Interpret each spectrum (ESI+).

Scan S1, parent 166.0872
# High
120.0812 [C8H10N+ phenylalanine immonium] 103.0545 [C8H7+ loss of CH5NO2]
# Mid
84.9600
# Low
105.0442 121.0840 104.0582 91.0543 [C7H7+ benzyl/tropylium] 93.0714 [C7H9+ loss of C2H3NO2] 102.9693 95.0494 [C6H7O+ loss of C3H5NO] 142.9877 133.9806 77.0387 79.0550 119.0708 156.9744 118.0674 107.0499 103.0323 131.0518 106.0495 120.9802
Interpretation: Best structure, with high confidence: Phenylalanine, NC(Cc1ccccc1)C(=O)O (C9H11NO2, [M+H]+). Likely class: Carboxylic acids and derivatives. Confidence 0.92. tR 0.5 min.
Possible structures for C9H11NO2 [M+H]+ (probability): Phenylalanine, NC(Cc1ccccc1)C(=O)O, p=0.92; other, p=0.08

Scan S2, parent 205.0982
# High
118.0657 [C8H8N+ loss of C3H5NO2] 146.0612 [C9H8NO+ loss of C2H5NO] 144.0805 [C10H10N+ loss of CH3NO2] 143.0733 [C10H9N+•]
# Mid
132.0802 [C9H10N+ loss of C2H3NO2] 159.0931 [C10H11N2+ tryptophan immonium] 170.0609 [C11H8NO+ loss of H2O + NH3] 142.0668 [C10H8N+ loss of CH5NO2] 188.0725 [C11H10NO2+ loss of NH3]
# Low
130.0660 [C9H8N+ indolylmethyl (quinolinium)] 115.0534 147.0628 174.9879 117.0594 119.0673 91.0546 [C7H7+] 133.0831 184.9731 131.0698 155.0604 160.0773 200.9457 156.9764 158.0820 145.0864
Interpretation: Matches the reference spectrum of Tryptophan. Formula C11H12N2O2, ion [M+H]+, structure NC(Cc1c[nH]c2ccccc12)C(=O)O. Compound class: Organoheterocyclic compounds > Indoles and derivatives. tR 0.8 min.

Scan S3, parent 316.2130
# High
102.0918 [C5H12NO+]
# Mid
123.1176 [C9H15+] 316.2135 [C16H30NO5+ (precursor)]
# Low
115.0394 [C5H7O3+] 128.1076 [C7H14NO+] 81.0702 [C6H9+] 84.0809 [C5H10N+] 103.0946 124.1219 184.1705 129.1097 95.0860 149.0576 133.0497 101.0244
Interpretation: Ion C16H30NO5+, likely [M+H]+ of C16H29NO5; structure open. Likely class: Fatty Acyls. Confidence 0.91. tR 2.3 min.
Possible structures for C16H29NO5 [M+H]+ (probability): COC(=O)CCC(=O)OCCN1C(C)(C)CC(O)CC1(C)C, p=0.11; CC1(C)CC(OC(=O)CCCC(=O)O)CC(C)(C)N1CCO (in silico), p=0.03; COC(=O)CCC(=O)OC1CC(C)(C)N(CCO)C(C)(C)C1 (in silico), p=0.03; other, p=0.83

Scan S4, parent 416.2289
# High
202.1084 [C9H16NO4+]
# Mid
145.0504 [C6H9O4+] 216.1236 [C10H18NO4+] 123.1173 [C9H15+]
# Low
203.1129 416.2268 [C20H34NO8+ (precursor)] 228.1244 [C11H18NO4+] 102.0935 84.0800 [C5H10N+] 372.8803 162.0770 368.8724 115.0381 159.0660 370.8834 99.0430 320.8965 338.8995 284.1857 378.8744 124.1193 365.8724 329.8971 176.0939 299.9030 312.9078 242.1411 354.8744
Interpretation: Ion C20H34NO8+, likely [M+H]+ of C20H33NO8; structure open. Confidence 0.92. tR 2.9 min.
Possible structures for C20H33NO8 [M+H]+ (probability): COC(=O)CCC(=O)OC1CC(C)(C)N(CCOC(=O)CCC(=O)O)C(C)(C)C1 (in silico), p=0.21; other, p=0.79

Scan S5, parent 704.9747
# High
129.1034 [C6H13N2O+] 185.1655 [C10H21N2O+]
# Mid
86.0960 [C5H12N+] 120.0813 213.1606 [C11H21N2O2+] 446.2631 260.1049 84.0811 [C5H10N+] 136.0759 [C8H10NO+] 187.1445 [C9H19N2O2+] 110.0709 [C5H8N3+] 102.0568 159.0921 [C10H11N2+] 149.0763 [C10H10F+] 644.0096 244.1312 186.1247 [C8H16N3O2+]
# Low
248.1635 84.0453 [C4H6NO+] 72.0811 [C4H10N+] 147.1152 181.0963 699.0245 130.1057 70.0609 604.3831 201.1260 187.0746
Interpretation: Level 4: C18H21BrF2N4O16 | [M+K]+. tR 4.0 min.

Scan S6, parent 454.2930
# High
313.2754 [C19H37O3+]
# Mid
314.2766
# Low
282.2805 [C18H36NO+] 370.8816 239.2374 [C16H31O+] 283.2842 109.1010 [C8H13+] 313.2145 [C14H34O5P+] 98.9855 [H4O4P+] 359.8754 390.8628
Interpretation: Fragments are those of a lysophosphatidylethanolamine. Mass fits LPE 16:0, C21H44NO7P, as [M+H]+. tR 6.4 min.

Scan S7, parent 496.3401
# High
184.0743 [C5H15NO4P+]
# Mid
104.1074 [C5H14NO+] 496.3414 [C24H51NO7P+ (precursor)]
# Low
125.0005 [C2H6O4P+] 185.0775 86.0968 [C5H12N+] 313.2739 [C19H37O3+] 478.3306 258.1108 105.1104
Interpretation: Lipid: LPC 16:0 (C24H50NO7P, [M+H]+). tR 6.4 min.

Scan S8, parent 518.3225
# High
459.2493 [C21H41NaO7P+ loss of C3H9N]
# Mid
104.1073 [C5H14NO+] 460.2518 313.2744 [C19H37O3+] 146.9818 [C2H5NaO4P+]
# Low
518.3222 86.0971 [C5H12N+] 314.2779 478.3284 184.0750 415.2237 [C19H37NaO6P+] 461.2533 515.8157 479.3308 459.1489 105.1100 478.2642 460.1939 164.9957 109.1012 [C8H13+] 485.7759 125.0011 240.1001 334.9604
Interpretation: [M+Na]+ of C24H50NO7P. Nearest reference: LPC 16:0; the fit is partial. Belongs to lysophosphatidylcholine. tR 6.4 min.

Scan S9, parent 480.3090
# High
339.2922 [C21H39O3+]
# Mid
340.2945
# Low
308.2953 [C20H38NO+] 184.0748 [C5H15NO4P+] 121.1012 [C9H13+] 309.3019 83.0873 97.1020 265.2532 155.0133 95.0873 135.1156 341.2958 109.1035
Interpretation: Ion formula C23H47NO7P+; adduct and structure open. Likely class: Glycerophospholipids. Confidence 1.00. tR 6.5 min.

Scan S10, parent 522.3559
# High
184.0744 [C5H15NO4P+]
# Mid
104.1072 [C5H14NO+] 522.3560 [C26H53NO7P+ (precursor)]
# Low
185.0767 86.0975 [C5H12N+] 125.0009 339.2913 504.3431 258.1105 105.1118 98.9834
Interpretation: [M+H]+ of LPC 18:1, C26H52NO7P (rule-based lipid annotation). The chain is known only by its carbons and double bonds. tR 6.6 min.

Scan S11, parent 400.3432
# High
283.2647 [C18H35O2+] 85.0293 [C4H5O2+] 400.3442 [C23H46NO4+ (precursor)]
# Mid
341.2706 [C20H37O4+ loss of C3H9N] 284.2676
# Low
144.1023 [C7H14NO2+] 86.0322 239.2389 [C16H31O+] 257.2468 109.1018 342.2757 359.1952 95.0849 341.1771 60.0800 87.0338 85.1050 115.9588 285.2687 341.2148
Interpretation: [M+H]+ of CAR 16:0, C23H45NO4 (rule-based lipid annotation). tR 6.8 min.

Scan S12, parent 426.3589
# High
426.3590 [C25H48NO4+ (precursor)] 85.0288 [C4H5O2+]
# Mid
144.1030 [C7H14NO2+]
# Low
367.2855 [C22H39O4+ loss of C3H9N] 86.0333 97.0997 269.1785 283.1938 83.0879 95.0850 [C7H11+] 109.0968 121.1046 265.2554 297.2092 368.2827 145.1053 135.1189 81.0694 85.0021 232.9289 157.0510
Interpretation: Lipid: CAR 18:1 (C25H47NO4, [M+H]+). Double-bond position and branching are not determined. tR 7.0 min.

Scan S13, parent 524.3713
# High
184.0742 [C5H15NO4P+]
# Mid
104.1073 [C5H14NO+] 524.3716 [C26H55NO7P+ (precursor)]
# Low
185.0774 125.0003 [C2H6O4P+] 341.3062 [C21H41O3+] 86.0967 [C5H12N+] 506.3606 258.1115 105.1098 186.0776 507.3670
Interpretation: LPC 18:0, C26H54NO7P, [M+H]+; lysophosphatidylcholine by its class-specific fragments. tR 7.0 min.

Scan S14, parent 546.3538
# High
487.2802 [C23H45NaO7P+ loss of C3H9N]
# Mid
488.2839 146.9825 [C2H5NaO4P+] 104.1071 [C5H14NO+] 341.3059 [C21H41O3+] 546.3550 [C26H54NNaO7P+ (precursor)]
# Low
489.2843 86.0975 [C5H12N+] 342.3064 184.0748 488.2023 543.3517 443.2501 230.0715 334.9615 496.2454 507.3729
Interpretation: Lipid LPC 18:0 (C26H54NO7P, [M+Na]+), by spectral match. The spectrum gives chain length, not branching or attachment site. Class: lysophosphatidylcholine. tR 7.0 min.

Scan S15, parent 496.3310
# High
230.0703 [C6H16NO6S+] 212.0597 [C6H14NO5S+] 132.1026 [C6H14NO2+] 150.1128 [C6H16NO3+] 311.2957 [C20H39O2+]
# Low
231.0751 312.2980 416.3750 [C24H50NO4+ loss of SO3] 114.0908 [C6H12NO+] 213.0613 214.0551 [C9H12NO3S+] 496.3310 [C24H50NO7S+ (precursor)] 232.0681 133.1041 151.1161 313.3067 184.0739 311.1805
Interpretation: Ion C24H50NO7S+, likely [M+H]+ of C24H49NO7S; structure open. Confidence 0.93. tR 7.5 min.
Possible structures for C24H49NO7S [M+H]+ (probability): CCCCCCCCCCCCCCCCCC(=O)OCCN(CCO)CCOS(=O)(=O)O (in silico), p=0.21; other, p=0.79

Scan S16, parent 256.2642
# High
256.2638 [C16H34NO+ (precursor)]
# Low
88.0762 [C4H10NO+] 102.0917 [C5H12NO+] 252.9501 234.9407 130.1239 [C7H16NO+]
Interpretation: Ion C16H34NO+, likely [M+H]+ of C16H33NO; structure open. Confidence 0.92. tR 7.7 min.
Possible structures for C16H33NO [M+H]+ (probability): Palmitamide, CCCCCCCCCCCCCCCC(N)=O, p=0.27; N-dodecylbutanamide, CCCCCCCCCCCCNC(=O)CCC, p=0.04; other, p=0.69

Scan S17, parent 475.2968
# High
251.0478 [C12H12O4P+] 307.1106 [C16H20O4P+] 363.1729 [C20H28O4P+]
# Mid
308.1130 252.0503
# Low
364.1744 419.2386 [C24H36O4P+ loss of C4H8] 365.1845 381.1949
Interpretation: Ion C28H44O4P+, likely [M+H]+ of C28H43O4P; structure open. Likely class: Organic phosphoric acids and derivatives. Confidence 0.90. tR 7.8 min.
Possible structures for C28H43O4P [M+H]+ (probability): bis(2,4-ditert-butylphenyl) hydrogen phosphate, CC(C)(C)c1ccc(OP(=O)(O)Oc2ccc(C(C)(C)C)cc2C(C)(C)C)c(C(C)(C)C)c1, p=0.30; bis(2,6-ditert-butylphenyl) hydrogen phosphate, CC(C)(C)c1cccc(C(C)(C)C)c1OP(=O)(O)Oc1c(C(C)(C)C)cccc1C(C)(C)C, p=0.07; CC(C)(C)CC(C)(C)c1ccc(OP(=O)(O)Oc2ccc(C(C)(C)CC(C)(C)C)cc2)cc1, p=0.04; bis(3,5-ditert-butylphenyl) hydrogen phosphate, CC(C)(C)c1cc(OP(=O)(O)Oc2cc(C(C)(C)C)cc(C(C)(C)C)c2)cc(C(C)(C)C)c1, p=0.03; other, p=0.56

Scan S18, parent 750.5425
# High
361.2760 [C23H37O3+] 184.0746 [C5H15NO4P+]
# Mid
362.2785 387.2911 [C25H39O3+] 704.4691 385.2709 [C18H42O6P+] 747.5108 390.2828 [C27H36NO+]
# Low
279.2681 [C19H35O+] 609.5259 [C41H69O3+] 610.5289 121.1030 364.2600 [C18H39NO4P+] 135.1181 [C10H15+] 164.0081 185.0782 330.2839 133.1012 [C10H13+] 386.2784 185.1316 269.2290 [C20H29+] 305.2850 [C21H37O+] 203.1783 292.3033 119.0870 [C9H11+] 388.2976 [C21H43NO3P+] 91.0540 [C7H7+] 131.0844
Interpretation: Ion formula C43H77NO7P+; adduct and structure open. Likely class: Glycerophospholipids. Confidence 0.99. tR 8.5 min.

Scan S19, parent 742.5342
# High
601.5214 [C39H69O4+] 184.0744 [C5H15NO4P+]
# Mid
602.5243 703.4678 164.0096
# Low
603.5215 120.9671 599.5063 [C39H67O4+] 605.4843 121.1013 [C9H13+] 704.4796 306.2805 [C20H36NO+] 265.2521 [C18H33O+] 279.2672 95.0889 583.5010 185.0781 313.2747 [C19H37O3+] 93.0711 [C7H9+] 339.2898 [C21H39O3+] 739.5137 600.5062 598.4883 163.1511
Interpretation: Ion formula C41H77NO8P+; adduct and structure open. Likely class: Glycerophospholipids. Confidence 0.99. tR 8.8 min.

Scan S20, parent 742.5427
# High
601.5203 [C39H69O4+] 184.0739 [C5H15NO4P+]
# Mid
602.5210 703.4697
# Low
164.0118 [C4H7NO4P+] 121.1024 [C9H13+] 265.2559 603.5276 605.4888 120.9666 306.2789 [C20H36NO+] 463.2164 337.2730 [C21H37O3+] 599.5139 279.2684 [C19H35O+] 81.0696 [C6H9+] 704.4706 95.0849 [C7H11+] 135.1199 682.4717 739.4866 137.1310 185.0765 683.4955 79.0544
Interpretation: Ion formula C41H77NO8P+; adduct and structure open. Likely class: Glycerophospholipids. Confidence 0.99. tR 8.8 min.

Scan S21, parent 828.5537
# High
828.5523 [C46H80NNaO8P+ (precursor)] 645.4868 184.0748 146.9827 [C2H5NaO4P+] 769.4771 [C43H71NaO8P+ loss of C3H9N]
# Mid
646.4872 770.4832 [C43H72NaO8P+•] 623.5035
# Low
647.4986 86.0972 [C5H12N+] 624.5053 771.4909 513.2401 [C27H39NaO6P+] 164.9950 441.2401 185.0776 769.3855 648.4943 772.4995 625.5063 774.5820 125.0006 645.3771 646.3095 623.4426 313.2773 478.3342 770.3928
Interpretation: Ion formula C46H80NNaO8P+; adduct and structure open. Likely class: Glycerophospholipids. Confidence 0.98. tR 8.9 min.

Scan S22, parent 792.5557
# High
184.0744 [C5H15NO4P+] 651.5346
# Mid
652.5375 605.5518 [C39H73O4+]
# Low
185.0780 653.5425 606.5568 789.6299 267.2715 341.3050 [C21H41O3+] 604.5481 109.1023 123.1173 790.6303 385.2746 607.5646 186.0788 354.2835 339.2911 95.0858 790.5554 131.0886 125.0004 164.0096 789.5293 342.3184 725.5667 352.2813
Interpretation: Ion formula C45H79NO8P+; adduct and structure open. Likely class: Glycerophospholipids. Confidence 0.97. tR 9.1 min.

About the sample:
Organism or sample type: Mus musculus
MS platform: impact
Preparation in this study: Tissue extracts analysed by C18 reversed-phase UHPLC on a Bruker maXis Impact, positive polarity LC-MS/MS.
Treatment: Trichomonas colonization
Material: vagina
Method: C18 RP-UHPLC positive maXis Impact
